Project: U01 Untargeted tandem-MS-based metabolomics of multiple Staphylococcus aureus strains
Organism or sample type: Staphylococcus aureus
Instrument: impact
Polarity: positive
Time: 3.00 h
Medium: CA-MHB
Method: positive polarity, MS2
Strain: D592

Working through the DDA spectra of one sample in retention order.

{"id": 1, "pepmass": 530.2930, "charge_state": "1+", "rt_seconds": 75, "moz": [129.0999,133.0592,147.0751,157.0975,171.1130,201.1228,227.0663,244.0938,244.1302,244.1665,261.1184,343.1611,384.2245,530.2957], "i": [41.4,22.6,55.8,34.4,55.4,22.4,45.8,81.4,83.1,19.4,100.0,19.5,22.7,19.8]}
Ion C22H40N7O8+, likely [M+H]+ of C22H39N7O8; structure open. Confidence 0.95.
Assigned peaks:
- 133.0592 = C4H9N2O3+
- 147.0751 = C5H11N2O3+
- 157.0975 = C7H13N2O2+
- 171.1130 = C8H15N2O2+
- 201.1228 = C9H17N2O3+
- 261.1184 = C9H17N4O5+
- 530.2957 = precursor
Possible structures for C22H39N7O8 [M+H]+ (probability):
- CCC(C)C(N)C(=O)NCC(=O)NC(C(=O)NC(CC(N)=O)C(=O)NC(CCC(N)=O)C(=O)O)C(C)C 10%
- other 90%

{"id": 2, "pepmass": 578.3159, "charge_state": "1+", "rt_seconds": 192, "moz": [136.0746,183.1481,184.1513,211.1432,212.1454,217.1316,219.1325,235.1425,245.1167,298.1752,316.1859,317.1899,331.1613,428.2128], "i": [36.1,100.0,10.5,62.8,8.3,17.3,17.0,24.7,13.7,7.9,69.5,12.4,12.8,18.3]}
Ion C28H44N5O8+, likely [M+H]+ of C28H43N5O8; structure open. Confidence 0.95.
Assigned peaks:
- 136.0746 = C8H10NO+
- 183.1481 = C10H19N2O+
- 211.1432 = C11H19N2O2+
- 217.1316 = C13H17N2O+
- 219.1325 = C9H19N2O4+
- 235.1425 = C13H19N2O2+
- 245.1167 = C15H17O3+
- 298.1752 = C14H24N3O4+
- 316.1859 = C14H26N3O5+

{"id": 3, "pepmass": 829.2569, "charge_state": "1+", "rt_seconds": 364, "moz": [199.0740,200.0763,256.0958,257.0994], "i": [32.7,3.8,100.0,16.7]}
The ion is C42H45N4O10S2+. Class: Carboxylic acids and derivatives. Confidence 0.94.
Possible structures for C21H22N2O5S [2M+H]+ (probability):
- nafcillin, CCOc1ccc2ccccc2c1C(O)=NC1C(=O)N2C1SC(C)(C)C2C(=O)O 30%
- other 70%

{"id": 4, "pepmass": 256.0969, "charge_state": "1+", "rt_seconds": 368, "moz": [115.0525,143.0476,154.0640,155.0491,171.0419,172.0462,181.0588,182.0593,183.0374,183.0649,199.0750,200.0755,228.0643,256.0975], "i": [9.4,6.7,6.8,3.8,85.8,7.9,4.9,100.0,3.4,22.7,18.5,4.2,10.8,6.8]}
The ion is C15H14NO3+. Confidence 0.99.
Assigned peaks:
- 115.0525 = C9H7+
- 143.0476 = C10H7O+
- 154.0640 = C11H8N+
- 171.0419 = C11H7O2+
- 182.0593 = C12H8NO+
- 199.0750 = C13H11O2+
- 228.0643 = C13H10NO3+
- 256.0975 = precursor
